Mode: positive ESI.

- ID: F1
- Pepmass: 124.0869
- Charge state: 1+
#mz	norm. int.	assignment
42.034	70	C2H4N+ (C4H6N2 lost)
66.035	23	C4H4N+ (C2H6N2 lost)
68.058	5
81.069	14
83.061	100	C4H7N2+ (C2H3N lost)
94.063	5
107.060	7	C6H7N2+ (NH3 lost)
124.087	92	C6H10N3+ precursor
$$$$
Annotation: Ion formula C6H10N3+; adduct and structure open. Confidence 1.00. Eluted at 14.6 min.

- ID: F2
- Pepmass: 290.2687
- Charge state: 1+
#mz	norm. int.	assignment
41.041	10
43.055	8
44.051	7
46.036	4
55.054	13	C4H7+
56.049	44	C3H6N+
56.077	1
57.070	29	C4H9+
58.065	3
60.044	11	C2H6NO+
74.059	17	C3H8NO+
74.088	1
104.070	3
118.085	18
122.080	5
149.022	5
165.110	6
167.107	3
175.132	7	C9H19O3+
202.055	7
206.142	3
210.223	8
216.981	1
228.230	5
242.185	1
242.247	91	C15H32NO+ (CH4O2 lost)
254.226	6
290.268	100	C16H36NO3+ precursor
$$$$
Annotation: Ion formula C16H36NO3+; adduct and structure open. Likely class: Organonitrogen compounds. Confidence 1.00. Eluted at 16.1 min.
Candidates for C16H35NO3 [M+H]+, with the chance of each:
- N,N-bis(2-hydroxyethyl)dodecan-1-amine oxide, CCCCCCCCCCCC[N+]([O-])(CCO)CCO (51%)
- other (49%)

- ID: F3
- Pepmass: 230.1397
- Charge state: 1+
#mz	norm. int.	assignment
42.034	2	C2H4N+
44.052	3
82.067	20
82.112	1
107.061	10	C6H7N2+
124.087	43	C6H10N3+
124.131	1
148.086	44	C8H10N3+ (C4H6N2 lost)
172.089	7
172.135	1
189.111	7
200.138	2
230.138	100	C12H16N5+ precursor
$$$$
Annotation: Ion formula C12H16N5+; adduct and structure open. Likely class: Diazines. Confidence 0.94. Eluted at 15.2 min.

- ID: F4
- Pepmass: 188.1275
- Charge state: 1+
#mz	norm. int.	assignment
58.066	100	C3H8N+
95.049	2
102.030	2
114.037	3
114.091	43	C6H12NO+ (C3H6O2 lost)
170.116	3
188.127	77	C9H18NO3+ precursor
$$$$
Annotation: Ion formula C9H18NO3+; adduct and structure open. Confidence 0.99. Eluted at 16.2 min.

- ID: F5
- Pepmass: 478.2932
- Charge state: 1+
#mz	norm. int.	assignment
44.050	79	C2H6N+
45.045	9
62.061	100	C2H8NO+
75.043	19
75.074	1
173.013	4
180.041	8	C5H11NO4P+
216.061	3
302.175	8
306.282	11
307.120	7
322.148	10
329.156	3
337.272	76	C21H37O3+
338.274	12
382.206	5
416.214	9
$$$$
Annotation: lysophosphatidylethanolamine; LPE 18:2; C23H44NO7P; [M+H]+. Eluted at 15.8 min.

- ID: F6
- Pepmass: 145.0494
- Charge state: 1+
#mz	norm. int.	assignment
43.018	14	C2H3O+
55.054	2
57.034	8	C3H5O+ (C3H4O3 lost)
58.065	16
59.069	10
61.030	1
72.080	3
73.085	2
84.080	6
85.029	100	C4H5O2+ (C2H4O2 lost)
85.084	20
102.056	2
103.059	3
130.081	1
$$$$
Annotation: Ion formula C6H9O4+; adduct and structure open. Confidence 0.95. Eluted at 15.4 min.

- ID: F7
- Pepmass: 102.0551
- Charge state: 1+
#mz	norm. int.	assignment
42.033	4
44.050	100	C2H6N+ (C2H2O2 lost)
56.050	13	C3H6N+ (CH2O2 lost)
58.063	6
72.045	22	C3H6NO+ (CH2O lost)
74.059	20	C3H8NO+ (CO lost)
74.094	4
102.055	7	C4H8NO2+ precursor
$$$$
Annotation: C4H8NO2+; most likely C4H7NO2 as [M+H]+. No structure assigned. Confidence 0.96. Eluted at 15.7 min.

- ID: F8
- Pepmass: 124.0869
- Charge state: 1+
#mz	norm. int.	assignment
42.034	72	C2H4N+ (C4H6N2 lost)
66.034	9	C4H4N+ (C2H6N2 lost)
82.067	3
83.061	53	C4H7N2+ (C2H3N lost)
107.060	11	C6H7N2+ (NH3 lost)
124.087	100	C6H10N3+ precursor
$$$$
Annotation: Ion formula C6H10N3+; adduct and structure open. Confidence 1.00. Eluted at 14.7 min.

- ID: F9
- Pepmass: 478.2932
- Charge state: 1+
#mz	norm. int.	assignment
44.050	100	C2H6N+
45.054	4
55.053	3
62.060	24	C2H8NO+
67.053	5	C5H7+
81.070	6	C6H9+
112.896	6
142.023	2
146.912	2
151.143	5
155.007	1
198.051	1
216.064	5	C5H15NO6P+
217.073	3
221.188	3
245.184	2
245.222	6
261.216	2
263.231	4
285.197	1
306.276	5
307.275	3
337.231	3
337.274	76	C21H37O3+
338.274	9
443.353	3
460.284	6	C23H43NO6P+ (H2O lost)
478.292	4	C23H45NO7P+ precursor
$$$$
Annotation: [M+H]+ of LPE 18:2, C23H44NO7P (rule-based lipid annotation). Eluted at 14.6 min.

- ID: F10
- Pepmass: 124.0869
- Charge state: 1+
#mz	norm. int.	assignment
42.035	86	C2H4N+ (C4H6N2 lost)
59.060	9	C2H7N2+ (C4H3N lost)
66.035	6
68.048	5	C4H6N+ (C2H4N2 lost)
80.050	5
83.060	52	C4H7N2+ (C2H3N lost)
106.064	5
107.058	18
124.087	100	C6H10N3+ precursor
$$$$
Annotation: Ion formula C6H10N3+; adduct and structure open. Possibly formed in the source. Confidence 1.00. Eluted at 15.8 min.

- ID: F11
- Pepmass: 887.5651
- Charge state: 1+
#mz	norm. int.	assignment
71.084	3
191.178	1
245.216	5
269.229	5
341.307	15
342.303	5
343.262	3
359.314	2
565.321	3
583.319	4
625.510	3
627.398	2
627.532	100	C41H71O4+
627.964	1
628.436	3
628.536	26
633.070	1
659.537	1
869.527	2
887.559	2	C47H84O13P+ precursor
$$$$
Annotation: C47H84O13P+; most likely C47H83O13P as [M+H]+. No structure assigned. Confidence 0.95. Eluted at 15.9 min.

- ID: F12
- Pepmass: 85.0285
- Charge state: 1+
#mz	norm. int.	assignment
41.039	19	C3H5+ (CO2 lost)
42.042	4
43.018	28	C2H3O+ (C2H2O lost)
43.055	5
44.052	8
44.998	38	CHO2+ (C3H4 lost)
45.022	1
45.053	4
57.034	76	C3H5O+ (CO lost)
57.076	1
69.054	4
85.029	100	C4H5O2+ precursor
$$$$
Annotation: Ion formula C4H5O2+; adduct and structure open. Possibly formed in the source. Confidence 0.98. Eluted at 14.8 min.

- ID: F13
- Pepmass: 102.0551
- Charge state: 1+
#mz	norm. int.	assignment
42.034	87	C2H4N+ (C2H4O2 lost)
44.050	100	C2H6N+ (C2H2O2 lost)
46.066	54	C2H8N+ (C2O2 lost)
56.050	89	C3H6N+ (CH2O2 lost)
56.077	2
57.057	4
58.066	38	C3H8N+ (CO2 lost)
74.061	81	C3H8NO+ (CO lost)
102.054	15	C4H8NO2+ precursor
$$$$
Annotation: C4H8NO2+; most likely C4H7NO2 as [M+H]+. No structure assigned. Confidence 0.93. Eluted at 15.0 min.
Candidates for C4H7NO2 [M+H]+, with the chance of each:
- 3-(dimethylamino)oxiran-2-one, CN(C)C1OC1=O (10%)
- 1-methylaziridine-2-carboxylic acid, CN1CC1C(=O)O (7%)
- other (83%)

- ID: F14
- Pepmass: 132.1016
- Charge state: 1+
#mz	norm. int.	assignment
58.066	45	C3H8N+ (C3H6O2 lost)
59.073	100
60.081	2
62.930	3
70.065	8	C4H8N+ (C2H6O2 lost)
77.038	3
84.080	4
88.074	1
132.102	25	C6H14NO2+ precursor
$$$$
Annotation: Ion formula C6H14NO2+; adduct and structure open. Confidence 1.00. Eluted at 14.8 min.
Candidates, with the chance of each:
- Alanine betaine, CC(C(=O)[O-])[N+](C)(C)C as [M+H]+ (11%)
- (2-methoxy-2-oxoethyl)-trimethylazanium, COC(=O)C[N+](C)(C)C as [M]+ (8%)
- other (81%)

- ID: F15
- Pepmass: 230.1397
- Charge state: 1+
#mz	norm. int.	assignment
44.050	2	C2H6N+
62.060	7
66.036	4
71.083	1
72.081	3	C4H10N+
82.064	10	C5H8N+
83.058	2
107.061	2	C6H7N2+
124.086	18	C6H10N3+
142.069	1
148.087	19	C8H10N3+ (C4H6N2 lost)
148.141	1
149.083	5
188.827	1
189.114	5	C10H13N4+ (C2H3N lost)
212.117	1
213.116	1
230.138	100	C12H16N5+ precursor
$$$$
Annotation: Ion formula C12H16N5+; adduct and structure open. Confidence 0.94. Eluted at 15.8 min.

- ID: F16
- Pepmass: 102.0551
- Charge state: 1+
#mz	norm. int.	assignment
42.033	6	C2H4N+ (C2H4O2 lost)
43.042	26
44.050	100	C2H6N+ (C2H2O2 lost)
46.029	2
57.057	24
72.040	9
72.082	20
74.062	44
87.069	10
$$$$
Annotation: Ion formula C4H8NO2+; adduct and structure open. Confidence 0.91. Eluted at 15.6 min.

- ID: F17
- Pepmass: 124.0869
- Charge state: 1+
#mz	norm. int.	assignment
42.034	100	C2H4N+ (C4H6N2 lost)
44.013	6
55.053	3
55.062	1
66.034	12	C4H4N+ (C2H6N2 lost)
67.041	11
79.054	6
83.061	88	C4H7N2+ (C2H3N lost)
83.094	2
96.047	9
107.062	13
124.087	95	C6H10N3+ precursor
$$$$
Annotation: Ion formula C6H10N3+; adduct and structure open. Possibly formed in the source. Confidence 1.00. Eluted at 15.2 min.

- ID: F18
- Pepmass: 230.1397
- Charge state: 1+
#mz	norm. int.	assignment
42.034	28	C2H4N+
42.058	1
58.064	5
82.065	14	C5H8N+
83.086	9	C6H11+
95.085	2	C7H11+
107.059	14
124.087	23	C6H10N3+
129.066	1
148.086	7
149.082	15	C7H9N4+ (C5H7N lost)
170.062	3
172.092	4
189.115	5
195.101	3
230.139	100	C12H16N5+ precursor
$$$$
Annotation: Ion formula C12H16N5+; adduct and structure open. Likely class: Diazines. Confidence 0.94. Eluted at 15.8 min.

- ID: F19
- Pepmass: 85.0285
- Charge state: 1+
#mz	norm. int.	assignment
40.027	1
41.039	11	C3H5+ (CO2 lost)
42.034	6
43.018	5	C2H3O+ (C2H2O lost)
43.037	2
44.997	56	CHO2+ (C3H4 lost)
57.034	55	C3H5O+ (CO lost)
67.015	1
68.049	2
83.067	2
85.028	100	C4H5O2+ precursor
$$$$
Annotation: Best ion formula, uncertain: C4H5O2+. Possibly formed in the source. Confidence 0.78. Eluted at 15.4 min.

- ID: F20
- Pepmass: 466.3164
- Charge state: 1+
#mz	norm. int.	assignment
45.045	11
76.039	25	C2H6NO2+
121.100	4
135.116	6
147.078	3
156.057	10
158.082	8	C7H12NO3+
179.105	15
182.079	7
197.130	2
209.131	11	C16H17+
211.203	2
227.139	10
238.141	8
255.171	5
290.147	7
290.267	5
292.189	4
304.186	10
319.242	14	C24H31+
337.251	17	C24H33O+
338.254	7
394.271	7
412.286	100	C26H38NO3+ (3 H2O lost)
412.435	3
430.296	25	C26H40NO4+ (2 H2O lost)
439.366	7
448.304	3
$$$$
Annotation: [M+H]+ of C26H43NO6. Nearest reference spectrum glycocholic acid, CC(CCC(=O)NCC(=O)O)C1CCC2C3C(O)CC4CC(O)CCC4(C)C3CC(O)C12C; the fit is partial, so an isomer is as likely. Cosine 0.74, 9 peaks. Eluted at 15.9 min.

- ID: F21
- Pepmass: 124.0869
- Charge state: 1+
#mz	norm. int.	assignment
42.034	56	C2H4N+ (C4H6N2 lost)
42.059	1
54.034	1
79.056	3
83.060	39	C4H7N2+ (C2H3N lost)
94.070	2
97.007	4
107.059	20
124.086	100	C6H10N3+ precursor
$$$$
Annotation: Ion formula C6H10N3+; adduct and structure open. Possibly formed in the source. Confidence 1.00. Eluted at 15.7 min.

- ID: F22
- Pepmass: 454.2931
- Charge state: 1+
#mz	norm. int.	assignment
44.050	100	C2H6N+
57.070	2
62.060	10	C2H8NO+
63.887	1
85.100	9	C6H13+
123.054	2
137.129	1
149.131	4
155.009	7	C3H8O5P+
177.111	9	C8H17O4+
198.051	4
201.032	1
216.060	1
313.273	100	C19H37O3+
313.670	2
314.275	14
315.200	1
383.294	7	C19H44O5P+ (C2HNO2 lost)
$$$$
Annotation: lysophosphatidylethanolamine; LPE 16:0; C21H44NO7P; [M+H]+. Eluted at 14.7 min.

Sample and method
Source: Homo sapiens
Mass spectrometer: 6545 Q-TOF LC/MS
Study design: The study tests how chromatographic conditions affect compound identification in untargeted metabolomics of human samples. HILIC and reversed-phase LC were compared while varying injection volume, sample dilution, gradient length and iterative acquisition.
Dose: 8 uL injection
Data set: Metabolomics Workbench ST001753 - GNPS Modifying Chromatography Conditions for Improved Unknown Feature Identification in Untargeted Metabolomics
